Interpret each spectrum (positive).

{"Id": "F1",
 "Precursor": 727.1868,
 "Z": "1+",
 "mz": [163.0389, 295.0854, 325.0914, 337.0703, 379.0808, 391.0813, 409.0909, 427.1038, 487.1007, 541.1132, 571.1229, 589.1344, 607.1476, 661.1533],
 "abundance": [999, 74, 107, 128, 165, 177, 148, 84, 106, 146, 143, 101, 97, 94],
 "label": ["C9H7O3+", "", "C15H17O8+", "C19H13O6+", "C21H15O7+", "C22H15O7+", "C22H17O8+", "C22H19O9+", "C27H19O9+", "", "", "C31H25O12+", "", "C34H29O14+"]}
Annotation: Ion C35H35O17+, likely [M+H]+ of C35H34O17; structure open. Class: Flavonoids. Elutes at 260 s.
Ranked candidates for C35H34O17 [M+H]+: O=C(C=Cc1ccc(O)c(O)c1)OC1C(c2c(O)c(C3OCC(O)C(O)C3O)c(O)c3c(=O)cc(-c4ccc(O)cc4)oc23)OC(CO)C(O)C1O (in silico) (0.07); O=C(C=Cc1ccc(O)c(O)c1)OC1C(c2c(O)c(C3OC(CO)C(O)C(O)C3O)c(O)c3c(=O)cc(-c4ccc(O)cc4)oc23)OCC(O)C1O (in silico) (0.04); something else (0.89)

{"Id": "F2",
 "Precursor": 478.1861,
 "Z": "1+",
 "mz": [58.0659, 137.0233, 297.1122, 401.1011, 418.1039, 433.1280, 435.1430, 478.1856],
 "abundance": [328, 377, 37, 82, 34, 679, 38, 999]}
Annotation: Not annotated. Elutes at 239 s.

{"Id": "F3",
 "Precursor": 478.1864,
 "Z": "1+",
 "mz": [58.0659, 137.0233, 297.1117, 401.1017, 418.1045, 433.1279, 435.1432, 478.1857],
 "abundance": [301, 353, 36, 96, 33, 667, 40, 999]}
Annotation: Unassigned. Elutes at 253 s.

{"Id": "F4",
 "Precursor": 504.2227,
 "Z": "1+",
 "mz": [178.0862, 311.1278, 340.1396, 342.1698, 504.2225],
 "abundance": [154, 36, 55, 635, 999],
 "label": ["C10H12NO2+", "C19H19O4+", "C16H22NO7+", "C20H24NO4+", "precursor"]}
Annotation: Ion C26H34NO9+, likely [M+H]+ of C26H33NO9; structure open. Class: Protoberberine alkaloids and derivatives. Elutes at 224 s.

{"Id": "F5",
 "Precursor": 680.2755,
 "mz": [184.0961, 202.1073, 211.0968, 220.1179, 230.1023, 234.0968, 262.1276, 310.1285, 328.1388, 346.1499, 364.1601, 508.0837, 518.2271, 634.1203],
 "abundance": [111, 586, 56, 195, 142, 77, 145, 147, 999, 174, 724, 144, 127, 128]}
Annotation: Not annotated. Elutes at 222 s.

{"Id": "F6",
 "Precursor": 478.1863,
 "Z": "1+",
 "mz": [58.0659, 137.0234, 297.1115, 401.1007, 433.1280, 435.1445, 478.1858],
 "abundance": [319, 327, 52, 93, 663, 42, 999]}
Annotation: No confident match or formula. Elutes at 243 s.

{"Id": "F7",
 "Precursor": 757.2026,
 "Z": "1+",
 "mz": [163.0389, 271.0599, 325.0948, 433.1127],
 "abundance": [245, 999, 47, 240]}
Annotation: Unknown. Elutes at 234 s.

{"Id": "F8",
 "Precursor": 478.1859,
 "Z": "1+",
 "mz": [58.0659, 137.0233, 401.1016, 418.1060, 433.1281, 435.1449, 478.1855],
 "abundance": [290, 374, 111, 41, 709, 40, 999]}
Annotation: Unknown. Elutes at 238 s.

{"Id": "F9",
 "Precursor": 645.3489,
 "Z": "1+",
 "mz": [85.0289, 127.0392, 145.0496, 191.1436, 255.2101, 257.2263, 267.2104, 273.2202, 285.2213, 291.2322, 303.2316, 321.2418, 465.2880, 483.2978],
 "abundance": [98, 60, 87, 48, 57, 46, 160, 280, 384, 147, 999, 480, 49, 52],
 "label": ["C4H5O2+", "", "", "C13H19O+", "C19H27+", "C19H29+", "C20H27+", "", "C20H29O+", "C19H31O2+", "C20H31O2+", "C20H33O3+", "", ""]}
Annotation: The ion is C32H53O13+. Elutes at 258 s.

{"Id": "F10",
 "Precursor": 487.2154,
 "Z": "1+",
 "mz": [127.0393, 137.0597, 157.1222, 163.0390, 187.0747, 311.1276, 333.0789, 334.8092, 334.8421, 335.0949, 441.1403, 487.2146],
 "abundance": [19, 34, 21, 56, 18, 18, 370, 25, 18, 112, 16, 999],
 "label": ["", "C8H9O2+", "C9H17O2+", "C9H7O3+", "C12H11O2+", "", "C11H18NaO10+", "", "", "C11H20NaO10+", "", "precursor"]}
Annotation: Ion C21H36NaO11+, likely [M+Na]+ of C21H36O11; structure open. Class: Fatty Acyls. Elutes at 254 s.
Ranked candidates for C21H36O11 [M+Na]+: C=CC(C)(CCC=C(C)CO)OC1OC(COC2OCC(O)C(O)C2O)C(O)C(O)C1O (0.08); C=CC(C)(CCC=C(C)CO)OC1OC(COC2OCC(O)(CO)C2O)C(O)C(O)C1O (0.05); something else (0.87)

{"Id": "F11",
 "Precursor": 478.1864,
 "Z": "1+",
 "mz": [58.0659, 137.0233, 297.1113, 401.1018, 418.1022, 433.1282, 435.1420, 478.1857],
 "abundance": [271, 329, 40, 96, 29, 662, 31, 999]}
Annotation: Not annotated. Elutes at 244 s.

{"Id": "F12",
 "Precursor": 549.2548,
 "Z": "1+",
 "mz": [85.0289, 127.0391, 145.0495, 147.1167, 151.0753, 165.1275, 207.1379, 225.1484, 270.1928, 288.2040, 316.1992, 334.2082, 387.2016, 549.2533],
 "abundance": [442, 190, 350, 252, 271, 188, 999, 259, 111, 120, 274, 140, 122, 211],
 "label": ["C4H5O2+", "", "", "", "C9H11O2+", "C11H17O+", "C13H19O2+", "C13H21O3+", "", "", "", "", "C19H31O8+", "precursor"]}
Annotation: The ion is C25H41O13+. Elutes at 257 s.

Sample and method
Species: Thalictrum dioicum
Mass spectrometer: Orbitrap Fusion
Study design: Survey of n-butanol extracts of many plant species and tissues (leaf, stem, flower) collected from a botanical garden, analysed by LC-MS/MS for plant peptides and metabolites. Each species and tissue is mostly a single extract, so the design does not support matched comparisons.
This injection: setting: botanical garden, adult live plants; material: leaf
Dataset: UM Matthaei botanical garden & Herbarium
Tags: Plant peptides
